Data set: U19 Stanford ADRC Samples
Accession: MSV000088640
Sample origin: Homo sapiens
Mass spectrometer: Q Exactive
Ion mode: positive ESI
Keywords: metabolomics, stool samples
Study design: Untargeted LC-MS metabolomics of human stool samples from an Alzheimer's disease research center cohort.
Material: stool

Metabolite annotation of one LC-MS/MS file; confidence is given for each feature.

MsmsSpectrum(spectrum_id="F1", rt_sec=178, charge_state="1+", precursor=268.1908, peak_list=[(72.0811, 15), (74.0604, 17), (85.0650, 11, "C5H9O+ loss of C10H17NO2"), (93.0701, 13, "C7H9+ loss of C8H17NO3"), (98.0966, 13), (99.0442, 17, "C5H7O2+ loss of C10H19NO"), (107.0857, 16, "C8H11+ loss of C7H15NO3"), (109.0650, 12, "C7H9O+ loss of C8H17NO2"), (116.1072, 22), (121.0650, 11, "C8H9O+ loss of C7H17NO2"), (121.1015, 13, "C9H13+ loss of C6H13NO3"), (123.0807, 22, "C8H11O+ loss of C7H15NO2"), (125.0964, 27, "C8H13O+ loss of C7H13NO2"), (133.1015, 11, "C10H13+ loss of C5H13NO3"), (149.0964, 23, "C10H13O+ loss of C5H13NO2"), (167.1069, 19, "C10H15O2+ loss of C5H11NO"), (191.1071, 23, "C12H15O2+ loss of C3H11NO"), (209.1176, 61, "C12H17O3+ loss of C3H9N"), (210.1210, 16), (233.1540, 11, "C15H21O2+ loss of H2O + NH3"), (249.1485, 15), (268.1910, 100, "C15H26NO3+ precursor")])
Call: Ion formula C15H26NO3+; adduct and structure open. Confidence 0.99.

MsmsSpectrum(spectrum_id="F2", rt_sec=181, charge_state="1+", precursor=260.1861, peak_list=[(71.0495, 18, "C4H7O+ loss of C9H19NO3"), (81.0702, 16, "C6H9+ loss of C7H17NO4"), (95.0856, 21, "C7H11+ loss of C6H15NO4"), (97.0649, 19, "C6H9O+ loss of C7H17NO3"), (99.0442, 25, "C5H7O2+ loss of C8H19NO2"), (99.0805, 21, "C6H11O+ loss of C7H15NO3"), (121.1016, 15, "C9H13+ loss of C4H13NO4"), (123.0806, 13, "C8H11O+ loss of C5H15NO3"), (125.0964, 14, "C8H13O+ loss of C5H13NO3"), (127.0758, 18, "C7H11O2+ loss of C6H15NO2"), (137.0965, 33, "C9H13O+ loss of C4H13NO3"), (147.1173, 14, "C11H15+ loss of C2H11NO4"), (149.0962, 16, "C10H13O+ loss of C3H13NO3"), (163.1121, 13, "C11H15O+ loss of C2H11NO3"), (165.0912, 13, "C10H13O2+ loss of C3H13NO2"), (165.1278, 15, "C11H17O+ loss of C2H9NO3"), (167.1068, 22, "C10H15O2+ loss of C3H11NO2"), (183.1019, 15, "C10H15O3+ loss of C3H11NO"), (183.1387, 18, "C11H19O2+ loss of C2H7NO2"), (189.1276, 13, "C13H17O+ loss of H9NO3"), (207.1383, 100, "C13H19O2+ loss of 2 H2O + NH3"), (225.1487, 70, "C13H21O3+ loss of H2O + NH3")])
Call: Ion formula C13H26NO4+; adduct and structure open. Confidence 1.00.

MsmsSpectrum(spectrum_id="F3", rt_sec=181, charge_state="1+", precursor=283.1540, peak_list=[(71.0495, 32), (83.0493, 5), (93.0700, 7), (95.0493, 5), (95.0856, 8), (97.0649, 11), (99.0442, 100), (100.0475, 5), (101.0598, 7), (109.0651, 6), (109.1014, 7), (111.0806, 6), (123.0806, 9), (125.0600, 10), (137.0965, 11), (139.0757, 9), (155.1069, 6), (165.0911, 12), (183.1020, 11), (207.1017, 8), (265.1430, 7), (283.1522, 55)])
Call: Not annotated.

MsmsSpectrum(spectrum_id="F4", rt_sec=182, charge_state="1+", precursor=222.1127, peak_list=[(57.0340, 4, "C3H5O+ loss of C9H11NO2"), (58.0656, 11, "C3H8N+ loss of C9H8O3"), (91.0542, 5, "C7H7+ loss of C5H9NO3"), (93.0700, 4), (99.0443, 3), (119.0494, 13), (120.0811, 100, "C8H10N+ loss of C4H6O3"), (121.0651, 4), (121.0844, 9), (123.0807, 6), (135.0443, 4), (141.9588, 3), (148.0761, 4), (148.1123, 5, "C10H14N+ loss of C2H2O3"), (163.0390, 3), (165.0548, 5), (165.0913, 4), (166.0865, 41, "C9H12NO2+ loss of C3H4O"), (167.0897, 4), (176.1073, 7, "C11H14NO+ loss of CH2O2"), (178.1229, 13), (222.1127, 26, "C12H16NO3+ precursor")])
Call: [M+H]+ of C12H15NO3; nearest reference CCC(=O)NC(Cc1ccccc1)C(=O)O, or a close isomer.

MsmsSpectrum(spectrum_id="F5", rt_sec=183, charge_state="1+", precursor=209.0807, peak_list=[(55.0184, 54, "C3H3O+ loss of C8H10O3"), (84.9598, 30), (93.0701, 28, "C7H9+ loss of C4H4O4"), (95.0493, 51, "C6H7O+ loss of C5H6O3"), (99.0442, 24, "C5H7O2+ loss of C6H6O2"), (106.0415, 34, "C7H6O+•"), (121.0651, 58, "C8H9O+ loss of C3H4O3"), (121.1014, 44, "C9H13+ loss of C2O4"), (123.0807, 25, "C8H11O+ loss of C3H2O3"), (125.0602, 35, "C7H9O2+ loss of C4H4O2"), (133.1017, 21), (145.0288, 21, "C9H5O2+ loss of C2H8O2"), (149.0600, 100, "C9H9O2+ loss of C2H4O2"), (149.0963, 24), (152.0709, 37), (153.0913, 22, "C9H13O2+ loss of C2O2"), (163.1120, 39), (177.0550, 67, "C10H9O3+ loss of CH4O"), (179.0705, 33, "C10H11O3+ loss of CH2O"), (191.0706, 36, "C11H11O3+ loss of H2O"), (193.0865, 26), (209.0813, 51, "C11H13O4+ precursor")])
Call: Ion formula C11H13O4+; adduct and structure open. Confidence 1.00.

MsmsSpectrum(spectrum_id="F6", rt_sec=183, charge_state="1+", precursor=334.1653, peak_list=[(107.0493, 24, "C7H7O+"), (108.0526, 2), (133.0652, 50, "C9H9O+"), (134.0685, 5), (137.0603, 2), (145.0652, 7, "C10H9O+ loss of C8H15NO4"), (161.0599, 5, "C10H9O2+ loss of C8H15NO3"), (179.0706, 3), (187.0758, 21, "C12H11O2+ loss of C6H13NO3"), (188.0792, 3), (205.0864, 13, "C12H13O3+ loss of C6H11NO2"), (206.0898, 2), (210.1129, 3), (239.1066, 5, "C16H15O2+ loss of C2H9NO3"), (263.1069, 14, "C18H15O2+ loss of H9NO3"), (264.1103, 3), (281.1176, 100, "C18H17O3+ loss of 2 H2O + NH3"), (282.1208, 21), (299.1282, 2)])
Call: Ion C18H24NO5+, likely [M+NH4]+ of C18H20O5; structure open. Confidence 0.97.

MsmsSpectrum(spectrum_id="F7", rt_sec=184, charge_state="1+", precursor=286.1651, peak_list=[(95.0856, 6, "C7H11+ loss of C7H13NO5"), (97.0650, 7, "C6H9O+ loss of C8H15NO4"), (101.0599, 17, "C5H9O2+ loss of C9H15NO3"), (111.0806, 8, "C7H11O+ loss of C7H13NO4"), (113.0599, 8, "C6H9O2+ loss of C8H15NO3"), (121.0651, 21, "C8H9O+ loss of C6H15NO4"), (125.0600, 100, "C7H9O2+ loss of C7H15NO3"), (126.0634, 8), (127.0756, 30, "C7H11O2+ loss of C7H13NO3"), (129.0549, 9, "C6H9O3+ loss of C8H15NO2"), (139.0757, 14, "C8H11O2+ loss of C6H13NO3"), (205.1227, 9, "C13H17O2+ loss of CH7NO3"), (209.1176, 30, "C12H17O3+ loss of C2H7NO2"), (210.1212, 7), (215.1070, 7, "C14H15O2+ loss of H9NO3"), (233.1174, 11, "C14H17O3+ loss of 2 H2O + NH3"), (245.0702, 6), (251.1280, 76, "C14H19O4+ loss of H2O + NH3"), (252.1314, 11), (269.1386, 99, "C14H21O5+ loss of NH3"), (270.1418, 18), (286.1653, 6, "C14H24NO5+ precursor")])
Call: Ion C14H24NO5+, likely [M+NH4]+ of C14H20O5; structure open. Confidence 0.97.
Possible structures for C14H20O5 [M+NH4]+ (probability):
- CC1(C2CCC(C3(C)CCC(=O)O3)O2)CCC(=O)O1, p=0.47
- none of these, p=0.53

MsmsSpectrum(spectrum_id="F8", rt_sec=185, charge_state="1+", precursor=305.1866, peak_list=[(71.0859, 4), (95.0857, 6, "C7H11+"), (99.0806, 4), (107.0859, 2), (108.0810, 5, "C7H10N+ loss of C10H15NO3"), (120.0811, 3), (124.0761, 6, "C7H10NO+ loss of C10H15NO2"), (137.0462, 12), (138.0918, 14, "C8H12NO+ loss of C9H13NO2"), (166.0865, 21, "C9H12NO2+ loss of C8H13NO"), (168.1022, 4), (180.1023, 100, "C10H14NO2+ loss of C7H11NO"), (181.1056, 12), (245.1651, 11, "C15H21N2O+ loss of C2H4O2"), (305.1864, 8, "C17H25N2O3+ precursor")])
Call: Ion formula C17H25N2O3+; adduct and structure open. Confidence 0.98.

MsmsSpectrum(spectrum_id="F9", rt_sec=186, charge_state="1+", precursor=295.1905, peak_list=[(71.0495, 38, "C4H7O+"), (93.0700, 43, "C7H9+"), (95.0857, 58, "C7H11+"), (99.0442, 100, "C5H7O2+ loss of C12H20O2"), (99.0806, 39, "C6H11O+ loss of C11H16O3"), (101.0599, 38, "C5H9O2+ loss of C12H18O2"), (107.0856, 71, "C8H11+ loss of C9H16O4"), (109.0650, 74, "C7H9O+ loss of C10H18O3"), (119.0858, 36, "C9H11+ loss of C8H16O4"), (121.1015, 35, "C9H13+ loss of C8H14O4"), (123.0807, 56, "C8H11O+ loss of C9H16O3"), (125.0600, 37, "C7H9O2+ loss of C10H18O2"), (125.0964, 75, "C8H13O+ loss of C9H14O3"), (127.0757, 39, "C7H11O2+ loss of C10H16O2"), (133.1016, 48, "C10H13+ loss of C7H14O4"), (135.0809, 51, "C9H11O+ loss of C8H16O3"), (141.0914, 34, "C8H13O2+ loss of C9H14O2"), (149.0966, 34, "C10H13O+ loss of C7H14O3"), (151.1120, 37, "C10H15O+ loss of C7H12O3"), (159.1169, 46, "C12H15+ loss of C5H12O4"), (193.1216, 34), (295.1880, 46, "C17H27O4+ precursor")])
Call: Ion formula C17H27O4+; adduct and structure open. Confidence 1.00.

MsmsSpectrum(spectrum_id="F10", rt_sec=186, charge_state="1+", precursor=228.1233, peak_list=[(67.0546, 12, "C5H7+ loss of C6H11NO4"), (81.0701, 22, "C6H9+ loss of C5H9NO4"), (93.0700, 16, "C7H9+ loss of C4H9NO4"), (95.0856, 15, "C7H11+ loss of C4H7NO4"), (99.0442, 13, "C5H7O2+ loss of C6H11NO2"), (107.0857, 13, "C8H11+ loss of C3H7NO4"), (109.0651, 17, "C7H9O+ loss of C4H9NO3"), (109.1014, 29, "C8H13+ loss of C3H5NO4"), (114.0553, 30, "C5H8NO2+ loss of C6H10O2"), (119.0858, 16, "C9H11+ loss of C2H7NO4"), (121.1015, 30, "C9H13+ loss of C2H5NO4"), (123.0808, 15, "C8H11O+ loss of C3H7NO3"), (123.1171, 15, "C9H15+ loss of C2H3NO4"), (126.0554, 14, "C6H8NO2+ loss of C5H10O2"), (139.1123, 12, "C9H15O+ loss of C2H3NO3"), (147.1171, 54), (151.1120, 13, "C10H15O+ loss of CH3NO3"), (165.1277, 18), (175.1119, 12), (182.1180, 100, "C10H16NO2+ loss of CH2O2"), (185.0715, 11), (193.1228, 13)])
Call: Ion C11H18NO4+, likely [M+H]+ of C11H17NO4; structure open. Class: Carboxylic acids and derivatives. Confidence 0.94.
Possible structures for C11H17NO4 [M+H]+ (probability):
- CCC(C)C(C(=O)O)N1C(=O)CC(C)C1=O, p=0.20
- none of these, p=0.80

MsmsSpectrum(spectrum_id="F11", rt_sec=187, charge_state="1+", precursor=200.1286, peak_list=[(55.0548, 11, "C4H7+ loss of C6H11NO3"), (67.0545, 3), (69.0702, 4), (71.0495, 8, "C4H7O+ loss of C6H11NO2"), (74.0967, 3), (81.0701, 5, "C6H9+ loss of C4H9NO3"), (83.0857, 21, "C6H11+ loss of C4H7NO3"), (85.0649, 3), (86.0966, 50, "C5H12N+ loss of C5H6O3"), (95.0857, 6, "C7H11+ loss of C3H7NO3"), (97.0649, 3), (107.0856, 3), (109.1016, 5, "C8H13+ loss of C2H5NO3"), (121.1013, 3), (123.0807, 5, "C8H11O+ loss of C2H7NO2"), (126.0916, 100, "C7H12NO+ loss of C3H6O2"), (127.0949, 5), (128.9511, 5), (131.9746, 4), (132.1022, 17, "C6H14NO2+ loss of C4H4O"), (156.1383, 5, "C9H18NO+ loss of CO2"), (200.1287, 51, "C10H18NO3+ precursor")])
Call: Ion formula C10H18NO3+; adduct and structure open. Confidence 0.99.

MsmsSpectrum(spectrum_id="F12", rt_sec=187, charge_state="1+", precursor=376.2596, peak_list=[(83.0857, 3), (84.0809, 12, "C5H10N+"), (126.0917, 7, "C7H12NO+"), (150.0916, 3), (168.1022, 22, "C9H14NO2+"), (174.1281, 14, "C12H16N+"), (216.1386, 6, "C14H18NO+ loss of C7H16N2O2"), (234.1491, 100, "C14H20NO2+ loss of C7H14N2O"), (235.1525, 15), (251.1756, 11, "C14H23N2O2+ loss of C7H11NO"), (275.1757, 3), (293.1862, 9, "C16H25N2O3+ loss of C5H9N"), (299.2121, 3), (359.2332, 30, "C21H31N2O3+ loss of NH3"), (360.2365, 7), (376.2598, 32, "C21H34N3O3+ precursor")])
Call: Ion C21H34N3O3+, likely [M+H]+ of C21H33N3O3; structure open. Confidence 0.94.

MsmsSpectrum(spectrum_id="F13", rt_sec=190, charge_state="1+", precursor=435.1653, peak_list=[(107.0493, 13, "C7H7O+"), (127.0393, 6, "C6H7O3+"), (145.0652, 3), (159.0807, 3), (167.0706, 57, "C9H11O3+"), (168.0738, 5), (173.0602, 4, "C11H9O2+"), (181.0499, 100, "C9H9O4+"), (182.0533, 9), (187.0757, 11, "C12H11O2+"), (189.0552, 3), (195.0658, 3), (201.0553, 5, "C12H9O3+"), (205.0864, 4), (219.1017, 6, "C13H15O3+"), (221.0810, 8, "C12H13O4+"), (233.0811, 45, "C13H13O4+"), (234.0843, 7), (251.0918, 3), (263.0917, 8, "C14H15O5+ loss of C8H12O4"), (387.1438, 4, "C21H23O7+ loss of CH4O2"), (417.1551, 8, "C22H25O8+ loss of H2O")])
Call: Ion C22H27O9+, likely [M+H]+ of C22H26O9; structure open. Class: Furanoid lignans. Confidence 0.98.
Possible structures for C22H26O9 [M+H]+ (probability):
- Ciwujiatone, COc1cc(C(=O)C2COC(c3cc(OC)c(O)c(OC)c3)C2CO)cc(OC)c1O, p=0.45
- COc1cc(C2OCC3C2COC3(O)c2cc(OC)c(O)c(OC)c2)cc(OC)c1O (in silico), p=0.03
- none of these, p=0.52

MsmsSpectrum(spectrum_id="F14", rt_sec=191, charge_state="1+", precursor=249.1124, peak_list=[(59.0497, 7, "C3H7O+ loss of C11H10O3"), (81.0702, 7, "C6H9+ loss of C8H8O4"), (95.0856, 8, "C7H11+ loss of C7H6O4"), (99.0442, 7, "C5H7O2+ loss of C9H10O2"), (100.0758, 18), (105.0702, 7, "C8H9+ loss of C6H8O4"), (131.0858, 16, "C10H11+ loss of C4H6O4"), (133.1015, 7, "C10H13+ loss of C4H4O4"), (145.1017, 8, "C11H13+ loss of C3H4O4"), (148.1122, 8), (159.0807, 25, "C11H11O+ loss of C3H6O3"), (161.0966, 8, "C11H13O+ loss of C3H4O3"), (163.1120, 7, "C11H15O+ loss of C3H2O3"), (164.1434, 14), (187.0756, 18, "C12H11O2+ loss of C2H6O2"), (189.0914, 15, "C12H13O2+ loss of C2H4O2"), (189.1279, 7), (204.0783, 7, "C12H12O3+•"), (222.1128, 9), (231.1019, 10, "C14H15O3+ loss of H2O"), (231.1385, 7), (249.1125, 100, "C14H17O4+ precursor")])
Call: Ion formula C14H17O4+; adduct and structure open. Confidence 0.99.

MsmsSpectrum(spectrum_id="F15", rt_sec=191, charge_state="1+", precursor=327.2169, peak_list=[(59.0497, 100, "C3H7O+"), (71.0495, 15, "C4H7O+"), (81.0701, 11, "C6H9+"), (83.0493, 9, "C5H7O+"), (85.0650, 11, "C5H9O+"), (93.0700, 15, "C7H9+"), (95.0493, 9, "C6H7O+"), (95.0856, 10, "C7H11+"), (99.0442, 18, "C5H7O2+"), (99.0806, 8, "C6H11O+"), (105.0701, 8, "C8H9+"), (107.0857, 28, "C8H11+"), (109.0651, 14, "C7H9O+"), (111.0807, 8, "C7H11O+"), (121.1015, 8, "C9H13+"), (123.0807, 10, "C8H11O+"), (125.0965, 23, "C8H13O+"), (127.0758, 9, "C7H11O2+"), (133.1017, 11, "C10H13+ loss of C8H18O5"), (143.1070, 8, "C8H15O2+ loss of C10H16O3"), (145.1015, 8, "C11H13+ loss of C7H18O5"), (163.1120, 9, "C11H15O+ loss of C7H16O4")])
Call: Ion formula C18H31O5+; adduct and structure open. Confidence 0.96.

MsmsSpectrum(spectrum_id="F16", rt_sec=192, charge_state="1+", precursor=348.1446, peak_list=[(67.0546, 3), (71.0495, 3), (81.0701, 3), (85.0649, 3), (95.0492, 2), (95.0857, 4), (97.0649, 3), (99.0442, 12, "C5H7O2+"), (107.0857, 3), (123.0808, 3), (125.0965, 3), (149.0963, 3), (221.0965, 4, "C16H13O+ loss of C2H9NO5"), (225.0912, 3), (249.0915, 9, "C17H13O2+ loss of CH9NO4"), (253.0864, 3), (267.1018, 26, "C17H15O3+ loss of CH7NO3"), (268.1054, 6), (277.0862, 3), (295.0968, 100, "C18H15O4+ loss of 2 H2O + NH3"), (296.1002, 22), (313.1077, 11, "C18H17O5+ loss of H2O + NH3")])
Call: Ion C18H22NO6+, likely [M+NH4]+ of C18H18O6; structure open. Confidence 0.96.
Possible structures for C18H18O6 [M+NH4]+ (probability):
- O=C(O)CCc1ccc(O)c(-c2cc(CCC(=O)O)ccc2O)c1, p=0.21
- 2,2-bis(3-hydroxyphenyl)hexanedioic acid, O=C(O)CCCC(C(=O)O)(c1cccc(O)c1)c1cccc(O)c1, p=0.05
- none of these, p=0.74

MsmsSpectrum(spectrum_id="F17", rt_sec=195, charge_state="1+", precursor=245.1385, peak_list=[(67.0546, 17, "C5H7+ loss of C7H14O5"), (81.0701, 12, "C6H9+ loss of C6H12O5"), (83.0493, 14, "C5H7O+ loss of C7H14O4"), (107.0858, 14, "C8H11+ loss of C4H10O5"), (109.1014, 23, "C8H13+ loss of C4H8O5"), (111.0443, 83, "C6H7O2+ loss of C6H14O3"), (111.0807, 17, "C7H11O+ loss of C5H10O4"), (121.1015, 15, "C9H13+ loss of C3H8O5"), (125.0965, 15, "C8H13O+ loss of C4H8O4"), (135.1172, 20, "C10H15+ loss of C2H6O5"), (143.1070, 31, "C8H15O2+ loss of C4H6O3"), (145.1015, 17, "C11H13+ loss of CH8O5"), (147.1172, 21, "C11H15+ loss of CH6O5"), (153.1277, 29, "C10H17O+ loss of C2H4O4"), (163.1119, 75, "C11H15O+ loss of CH6O4"), (173.0964, 15, "C12H13O+ loss of H8O4"), (181.1227, 86, "C11H17O2+ loss of CH2O2 + H2O"), (182.1262, 12), (191.1071, 100, "C12H15O2+ loss of 3 H2O"), (192.1104, 14), (209.1177, 31, "C12H17O3+ loss of 2 H2O"), (227.1280, 69, "C12H19O4+ loss of H2O")])
Call: Ion C12H21O5+, likely [M+H]+ of C12H20O5; structure open. Confidence 0.97.
Possible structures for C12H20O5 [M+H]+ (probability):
- 4-Oxododecanedioic acid, O=C(O)CCCCCCCC(=O)CCC(=O)O, p=0.18
- none of these, p=0.82

MsmsSpectrum(spectrum_id="F18", rt_sec=196, charge_state="1+", precursor=335.1604, peak_list=[(55.0547, 5, "C4H7+"), (81.0701, 4, "C6H9+"), (83.0857, 5, "C6H11+"), (95.0492, 4, "C6H7O+"), (97.0651, 8, "C6H9O+"), (99.0442, 8, "C5H7O2+"), (125.0600, 6, "C7H9O2+"), (126.0918, 14, "C7H12NO+"), (136.0761, 5, "C8H10NO+ loss of C9H13NO4"), (143.0707, 15, "C7H11O3+ loss of C10H12N2O2"), (176.0708, 4, "C10H10NO2+ loss of C7H13NO3"), (210.1129, 13, "C11H16NO3+ loss of C6H7NO2"), (229.1339, 8, "C14H17N2O+ loss of C3H6O4"), (243.1131, 18, "C14H15N2O2+ loss of C3H8O3"), (257.1288, 100, "C15H17N2O2+ loss of C2H6O3"), (258.1322, 17), (259.1443, 5, "C15H19N2O2+ loss of C2H4O3"), (275.1391, 5, "C15H19N2O3+ loss of C2H4O2"), (285.1238, 96, "C16H17N2O3+ loss of CH6O2"), (286.1273, 14), (303.1343, 66, "C16H19N2O4+ loss of CH4O"), (304.1376, 13)])
Call: Ion C17H23N2O5+, likely [M+H]+ of C17H22N2O5; structure open. Confidence 0.95.

MsmsSpectrum(spectrum_id="F19", rt_sec=197, charge_state="1+", precursor=362.2540, peak_list=[(81.0701, 57, "C6H9+"), (93.0700, 35, "C7H9+"), (95.0493, 75, "C6H7O+"), (95.0856, 37, "C7H11+"), (99.0442, 53, "C5H7O2+"), (107.0858, 39, "C8H11+"), (109.0650, 43, "C7H9O+"), (109.1013, 40, "C8H13+"), (111.0807, 46, "C7H11O+"), (121.1015, 39, "C9H13+"), (123.0807, 43, "C8H11O+"), (125.0964, 49, "C8H13O+"), (148.0761, 80), (153.0913, 44, "C9H13O2+"), (166.0866, 100, "C9H12NO2+ loss of C9H24O4"), (194.0817, 45, "C10H12NO3+ loss of C8H24O3"), (273.1604, 45), (273.1853, 36, "C18H25O2+ loss of H11NO4"), (291.1957, 100, "C18H27O3+ loss of H9NO3"), (301.1552, 41), (309.2067, 66, "C18H29O4+ loss of 2 H2O + NH3"), (319.1652, 40)])
Call: Ion formula C18H36NO6+; adduct and structure open. Confidence 0.99.

MsmsSpectrum(spectrum_id="F20", rt_sec=197, charge_state="1+", precursor=611.3445, peak_list=[(55.0548, 13, "C4H7+"), (83.0857, 16, "C6H11+"), (89.0600, 6), (126.0917, 16, "C7H12NO+"), (167.0709, 9, "C9H11O3+"), (168.1026, 6, "C9H14NO2+"), (180.1022, 40, "C10H14NO2+"), (181.0502, 5, "C9H9O4+"), (194.0823, 9, "C10H12NO3+"), (231.1134, 9, "C13H15N2O2+"), (285.1606, 10, "C17H21N2O2+"), (301.1553, 36, "C17H21N2O3+"), (302.1585, 7), (329.1506, 11, "C18H21N2O4+"), (331.1657, 6, "C18H23N2O4+"), (343.1655, 35, "C19H23N2O4+"), (344.1733, 100, "C19H24N2O4+•"), (345.1769, 22), (468.2497, 53, "C26H34N3O5+ loss of C7H13NO2"), (469.2528, 21), (593.3345, 11, "C33H45N4O6+ loss of H2O"), (594.3365, 7)])
Call: Ion C33H47N4O7+, likely [M+H]+ of C33H46N4O7; structure open. Class: Tetrapyrroles and derivatives. Confidence 0.96.
